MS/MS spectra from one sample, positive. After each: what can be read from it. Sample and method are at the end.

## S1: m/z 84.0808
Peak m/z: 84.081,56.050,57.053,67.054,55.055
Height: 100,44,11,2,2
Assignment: The ion is C5H10N+. Elutes at 3.5 min.
Assigned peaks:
m/z 55.055 C4H7+ (loss of CH3N)
m/z 56.050 C3H6N+ (loss of C2H4)
m/z 67.054 C5H7+ (loss of NH3)
m/z 84.081 C5H10N+ (precursor)

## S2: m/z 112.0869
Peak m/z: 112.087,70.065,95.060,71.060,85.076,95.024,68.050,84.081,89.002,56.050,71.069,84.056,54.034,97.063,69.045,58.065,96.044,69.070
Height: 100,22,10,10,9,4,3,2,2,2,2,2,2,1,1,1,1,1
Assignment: The ion is C5H10N3+. Elutes at 3.9 min.
Assigned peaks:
m/z 54.034 C3H4N+ (loss of C2H6N2)
m/z 56.050 C3H6N+ (loss of C2H4N2)
m/z 58.065 C3H8N+ (loss of C2H2N2)
m/z 68.050 C4H6N+ (loss of CH4N2)
m/z 69.045 C3H5N2+ (loss of C2H5N)
m/z 70.065 C4H8N+ (loss of CH2N2)
m/z 71.060 C3H7N2+ (loss of C2H3N)
m/z 84.056 C3H6N3+ (loss of C2H4)
m/z 85.076 C4H9N2+ (loss of HCN)
m/z 95.060 C5H7N2+ (loss of NH3)
m/z 112.087 C5H10N3+ (precursor)

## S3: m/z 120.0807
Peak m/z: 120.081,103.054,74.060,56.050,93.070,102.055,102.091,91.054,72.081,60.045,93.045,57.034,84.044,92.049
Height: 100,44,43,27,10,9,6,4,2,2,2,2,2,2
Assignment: The ion is C8H10N+. Elutes at 3.6 min.
Assigned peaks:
m/z 56.050 C3H6N+ (loss of C5H4)
m/z 91.054 C7H7+ (loss of CH3N)
m/z 93.070 C7H9+ (loss of HCN)
m/z 103.054 C8H7+ (loss of NH3)
m/z 120.081 C8H10N+ (precursor)

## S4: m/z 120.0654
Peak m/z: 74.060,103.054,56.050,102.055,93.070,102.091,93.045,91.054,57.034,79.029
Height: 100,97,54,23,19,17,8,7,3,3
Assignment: Likely formula C4H9NO3 ([M+H]+, ion C4H10NO3+). Likely class: Carboxylic acids and derivatives. Elutes at 3.8 min.
Ranked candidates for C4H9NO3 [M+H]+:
threonine, CC(O)C(N)C(=O)O, p=0.43
O=C(O)CNCCO, p=0.07
other, p=0.50
Assigned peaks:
m/z 56.050 C3H6N+ (loss of CH2O2 + H2O)
m/z 74.060 C3H8NO+ (loss of CH2O2)
m/z 102.055 C4H8NO2+ (loss of H2O)

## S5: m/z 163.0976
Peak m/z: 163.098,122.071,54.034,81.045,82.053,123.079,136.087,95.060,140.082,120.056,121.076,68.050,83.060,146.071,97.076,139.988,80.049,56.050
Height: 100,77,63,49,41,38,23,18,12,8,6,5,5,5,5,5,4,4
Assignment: The ion is C8H11N4+. Elutes at 3.9 min.
Assigned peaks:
m/z 54.034 C3H4N+
m/z 56.050 C3H6N+
m/z 68.050 C4H6N+ (loss of C4H5N3)
m/z 80.049 C5H6N+ (loss of C3H5N3)
m/z 81.045 C4H5N2+ (loss of C4H6N2)
m/z 83.060 C4H7N2+ (loss of C4H4N2)
m/z 95.060 C5H7N2+ (loss of C3H4N2)
m/z 97.076 C5H9N2+ (loss of C3H2N2)
m/z 120.056 C6H6N3+ (loss of C2H5N)
m/z 121.076 C7H9N2+ (loss of CH2N2)
m/z 122.071 C6H8N3+ (loss of C2H3N)
m/z 123.079 C6H9N3+•
m/z 136.087 C7H10N3+ (loss of HCN)
m/z 146.071 C8H8N3+ (loss of NH3)
m/z 163.098 C8H11N4+ (precursor)

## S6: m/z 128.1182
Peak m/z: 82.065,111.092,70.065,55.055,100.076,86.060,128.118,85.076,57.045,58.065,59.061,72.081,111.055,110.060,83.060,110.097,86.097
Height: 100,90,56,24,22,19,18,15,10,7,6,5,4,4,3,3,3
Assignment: The ion is C6H14N3+. Elutes at 3.6 min.
Assigned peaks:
m/z 55.055 C4H7+ (loss of C2H7N3)
m/z 57.045 C2H5N2+ (loss of C4H9N)
m/z 58.065 C3H8N+ (loss of C3H6N2)
m/z 59.061 C2H7N2+ (loss of C4H7N)
m/z 70.065 C4H8N+ (loss of C2H6N2)
m/z 72.081 C4H10N+ (loss of C2H4N2)
m/z 82.065 C5H8N+ (loss of CH6N2)
m/z 85.076 C4H9N2+ (loss of C2H5N)
m/z 111.092 C6H11N2+ (loss of NH3)
m/z 128.118 C6H14N3+ (precursor)

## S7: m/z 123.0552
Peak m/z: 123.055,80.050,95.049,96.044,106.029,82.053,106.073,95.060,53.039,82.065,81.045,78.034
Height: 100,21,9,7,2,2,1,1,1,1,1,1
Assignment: Level 3: C6H6N2O | [M+H]+ | Nicotinamide or isomer | NC(=O)c1cccnc1. Belongs to Organoheterocyclic compounds / Pyridines and derivatives. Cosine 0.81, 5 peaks. Elutes at 3.6 min.
Assigned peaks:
m/z 53.039 C4H5+ (loss of C2H2N2O)
m/z 78.034 C5H4N+ (loss of CH3NO)
m/z 80.050 C5H6N+ (loss of HNCO)
m/z 95.060 C5H7N2+ (loss of CO)
m/z 96.044 C5H6NO+ (loss of HCN)
m/z 106.029 C6H4NO+ (loss of NH3)
m/z 123.055 C6H7N2O+ (precursor)

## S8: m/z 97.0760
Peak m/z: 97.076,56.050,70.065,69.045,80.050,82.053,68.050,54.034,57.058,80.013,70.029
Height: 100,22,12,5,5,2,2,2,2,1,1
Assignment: The ion is C5H9N2+. Elutes at 3.6 min.
Assigned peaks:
m/z 54.034 C3H4N+ (loss of C2H5N)
m/z 56.050 C3H6N+ (loss of C2H3N)
m/z 68.050 C4H6N+ (loss of CH3N)
m/z 69.045 C3H5N2+ (loss of C2H4)
m/z 70.065 C4H8N+ (loss of HCN)
m/z 80.050 C5H6N+ (loss of NH3)
m/z 97.076 C5H9N2+ (precursor)

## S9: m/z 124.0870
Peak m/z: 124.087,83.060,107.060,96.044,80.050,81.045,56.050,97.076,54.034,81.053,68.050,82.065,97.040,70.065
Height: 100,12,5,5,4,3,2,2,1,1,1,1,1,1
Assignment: The ion is C6H10N3+. Elutes at 3.6 min.
Assigned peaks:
m/z 54.034 C3H4N+ (loss of C3H6N2)
m/z 56.050 C3H6N+ (loss of C3H4N2)
m/z 68.050 C4H6N+ (loss of C2H4N2)
m/z 70.065 C4H8N+ (loss of C2H2N2)
m/z 80.050 C5H6N+ (loss of CH4N2)
m/z 81.045 C4H5N2+ (loss of C2H5N)
m/z 82.065 C5H8N+ (loss of CH2N2)
m/z 83.060 C4H7N2+ (loss of C2H3N)
m/z 97.076 C5H9N2+ (loss of HCN)
m/z 107.060 C6H7N2+ (loss of NH3)
m/z 124.087 C6H10N3+ (precursor)

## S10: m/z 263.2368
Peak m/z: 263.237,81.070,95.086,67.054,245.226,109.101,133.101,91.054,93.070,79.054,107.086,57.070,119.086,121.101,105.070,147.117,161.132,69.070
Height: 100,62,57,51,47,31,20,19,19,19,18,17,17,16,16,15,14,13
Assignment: The ion is C18H31O+. Likely class: Fatty Acyls. Elutes at 3.6 min.
Assigned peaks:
m/z 57.070 C4H9+
m/z 67.054 C5H7+
m/z 69.070 C5H9+
m/z 79.054 C6H7+
m/z 81.070 C6H9+
m/z 91.054 C7H7+
m/z 93.070 C7H9+
m/z 95.086 C7H11+
m/z 105.070 C8H9+
m/z 107.086 C8H11+
m/z 109.101 C8H13+
m/z 119.086 C9H11+
m/z 121.101 C9H13+
m/z 133.101 C10H13+
m/z 147.117 C11H15+
m/z 161.132 C12H17+
m/z 245.226 C18H29+ (loss of H2O)
m/z 263.237 C18H31O+ (precursor)

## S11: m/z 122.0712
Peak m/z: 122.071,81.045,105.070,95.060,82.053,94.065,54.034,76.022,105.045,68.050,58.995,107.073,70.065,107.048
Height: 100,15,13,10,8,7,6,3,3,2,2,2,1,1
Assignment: The ion is C6H8N3+. Elutes at 3.8 min.
Assigned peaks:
m/z 54.034 C3H4N+ (loss of C3H4N2)
m/z 68.050 C4H6N+ (loss of C2H2N2)
m/z 81.045 C4H5N2+ (loss of C2H3N)
m/z 95.060 C5H7N2+ (loss of HCN)
m/z 105.045 C6H5N2+ (loss of NH3)
m/z 122.071 C6H8N3+ (precursor)

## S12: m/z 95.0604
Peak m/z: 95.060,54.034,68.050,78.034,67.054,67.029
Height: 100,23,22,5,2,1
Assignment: The ion is C5H7N2+. Likely class: Organonitrogen compounds. Elutes at 3.8 min.
Assigned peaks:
m/z 54.034 C3H4N+ (loss of C2H3N)
m/z 67.029 C3H3N2+ (loss of C2H4)
m/z 68.050 C4H6N+ (loss of HCN)
m/z 78.034 C5H4N+ (loss of NH3)
m/z 95.060 C5H7N2+ (precursor)

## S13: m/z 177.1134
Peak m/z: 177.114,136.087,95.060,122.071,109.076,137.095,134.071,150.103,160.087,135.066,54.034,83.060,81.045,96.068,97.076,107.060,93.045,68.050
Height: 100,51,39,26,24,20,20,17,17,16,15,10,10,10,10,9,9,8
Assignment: The ion is C9H13N4+. Elutes at 3.9 min.
Assigned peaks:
m/z 54.034 C3H4N+
m/z 68.050 C4H6N+
m/z 81.045 C4H5N2+ (loss of C5H8N2)
m/z 83.060 C4H7N2+ (loss of C5H6N2)
m/z 93.045 C5H5N2+ (loss of C4H8N2)
m/z 95.060 C5H7N2+ (loss of C4H6N2)
m/z 97.076 C5H9N2+ (loss of C4H4N2)
m/z 107.060 C6H7N2+ (loss of C3H6N2)
m/z 109.076 C6H9N2+ (loss of C3H4N2)
m/z 122.071 C6H8N3+ (loss of C3H5N)
m/z 134.071 C7H8N3+ (loss of C2H5N)
m/z 135.066 C6H7N4+ (loss of C3H6)
m/z 136.087 C7H10N3+ (loss of C2H3N)
m/z 137.095 C7H11N3+•
m/z 150.103 C8H12N3+ (loss of HCN)
m/z 160.087 C9H10N3+ (loss of NH3)
m/z 177.114 C9H13N4+ (precursor)

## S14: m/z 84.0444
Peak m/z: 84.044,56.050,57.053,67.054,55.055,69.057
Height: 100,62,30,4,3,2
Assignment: The ion is C4H6NO+. Possibly formed in the source. Elutes at 3.7 min.
Assigned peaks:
m/z 56.050 C3H6N+ (loss of CO)
m/z 84.044 C4H6NO+ (precursor)

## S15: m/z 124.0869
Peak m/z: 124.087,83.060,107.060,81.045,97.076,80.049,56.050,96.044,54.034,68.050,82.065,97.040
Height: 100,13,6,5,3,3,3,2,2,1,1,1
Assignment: The ion is C6H10N3+. Elutes at 3.9 min.
Assigned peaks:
m/z 54.034 C3H4N+ (loss of C3H6N2)
m/z 56.050 C3H6N+ (loss of C3H4N2)
m/z 68.050 C4H6N+ (loss of C2H4N2)
m/z 80.049 C5H6N+ (loss of CH4N2)
m/z 81.045 C4H5N2+ (loss of C2H5N)
m/z 82.065 C5H8N+ (loss of CH2N2)
m/z 83.060 C4H7N2+ (loss of C2H3N)
m/z 97.076 C5H9N2+ (loss of HCN)
m/z 107.060 C6H7N2+ (loss of NH3)
m/z 124.087 C6H10N3+ (precursor)

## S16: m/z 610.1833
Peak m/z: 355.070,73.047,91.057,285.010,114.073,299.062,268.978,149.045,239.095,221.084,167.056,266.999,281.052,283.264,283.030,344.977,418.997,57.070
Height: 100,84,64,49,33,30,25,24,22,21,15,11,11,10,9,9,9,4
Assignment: Not annotated. Elutes at 3.6 min.

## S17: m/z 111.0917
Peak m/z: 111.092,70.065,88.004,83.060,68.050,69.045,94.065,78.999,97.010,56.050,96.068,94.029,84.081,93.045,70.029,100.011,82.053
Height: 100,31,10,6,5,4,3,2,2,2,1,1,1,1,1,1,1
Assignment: The ion is C6H11N2+. Elutes at 3.6 min.
Assigned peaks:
m/z 56.050 C3H6N+ (loss of C3H5N)
m/z 68.050 C4H6N+ (loss of C2H5N)
m/z 69.045 C3H5N2+ (loss of C3H6)
m/z 70.065 C4H8N+ (loss of C2H3N)
m/z 83.060 C4H7N2+ (loss of C2H4)
m/z 84.081 C5H10N+ (loss of HCN)
m/z 94.065 C6H8N+ (loss of NH3)
m/z 111.092 C6H11N2+ (precursor)

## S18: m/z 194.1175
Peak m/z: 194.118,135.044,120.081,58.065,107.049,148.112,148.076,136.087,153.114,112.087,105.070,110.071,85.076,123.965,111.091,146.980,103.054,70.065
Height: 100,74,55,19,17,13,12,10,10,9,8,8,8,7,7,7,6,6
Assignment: The ion is C11H16NO2+. Elutes at 3.6 min.
Assigned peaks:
m/z 58.065 C3H8N+
m/z 70.065 C4H8N+
m/z 103.054 C8H7+ (loss of C3H9NO2)
m/z 105.070 C8H9+ (loss of C3H7NO2)
m/z 107.049 C7H7O+ (loss of C4H9NO)
m/z 120.081 C8H10N+ (loss of C3H6O2)
m/z 135.044 C8H7O2+ (loss of C3H9N)
m/z 148.076 C9H10NO+ (loss of C2H6O)
m/z 148.112 C10H14N+ (loss of CH2O2)
m/z 194.118 C11H16NO2+ (precursor)

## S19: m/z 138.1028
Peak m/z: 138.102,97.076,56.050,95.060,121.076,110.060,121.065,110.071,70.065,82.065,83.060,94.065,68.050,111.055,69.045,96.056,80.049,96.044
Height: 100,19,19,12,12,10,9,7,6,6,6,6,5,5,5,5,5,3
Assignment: The ion is C7H12N3+. Elutes at 3.7 min.
Assigned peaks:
m/z 56.050 C3H6N+ (loss of C4H6N2)
m/z 68.050 C4H6N+ (loss of C3H6N2)
m/z 69.045 C3H5N2+ (loss of C4H7N)
m/z 70.065 C4H8N+ (loss of C3H4N2)
m/z 80.049 C5H6N+ (loss of C2H6N2)
m/z 82.065 C5H8N+ (loss of C2H4N2)
m/z 83.060 C4H7N2+ (loss of C3H5N)
m/z 94.065 C6H8N+ (loss of CH4N2)
m/z 95.060 C5H7N2+ (loss of C2H5N)
m/z 96.056 C4H6N3+ (loss of C3H6)
m/z 97.076 C5H9N2+ (loss of C2H3N)
m/z 110.071 C5H8N3+ (loss of C2H4)
m/z 121.076 C7H9N2+ (loss of NH3)
m/z 138.102 C7H12N3+ (precursor)

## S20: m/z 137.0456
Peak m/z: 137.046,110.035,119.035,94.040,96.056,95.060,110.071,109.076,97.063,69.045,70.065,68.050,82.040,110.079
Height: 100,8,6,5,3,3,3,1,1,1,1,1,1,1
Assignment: Likely formula C5H4N4O ([M+H]+, ion C5H5N4O+). Elutes at 3.7 min.
Ranked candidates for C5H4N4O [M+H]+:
Hypoxanthine, Oc1ncnc2nc[nH]c12, p=0.34
Allopurinol, Oc1ncnc2n[nH]cc12, p=0.07
3-hydroxyimidazo[4,5-b]pyrazine, On1cnc2nccnc21, p=0.04
other, p=0.55
Assigned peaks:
m/z 69.045 C3H5N2+ (loss of C2N2O)
m/z 82.040 C3H4N3+ (loss of C2HNO)
m/z 94.040 C4H4N3+ (loss of HNCO)
m/z 110.035 C4H4N3O+ (loss of HCN)
m/z 119.035 C5H3N4+ (loss of H2O)
m/z 137.046 C5H5N4O+ (precursor)

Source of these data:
Acquired on: Q Exactive
Preparation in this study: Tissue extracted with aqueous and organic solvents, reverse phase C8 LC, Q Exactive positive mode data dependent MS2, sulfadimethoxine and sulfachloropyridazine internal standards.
Run type: pooled QC
Method: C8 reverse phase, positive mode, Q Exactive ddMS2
Study: Mice GIMap Small-Intestine Positive
Repository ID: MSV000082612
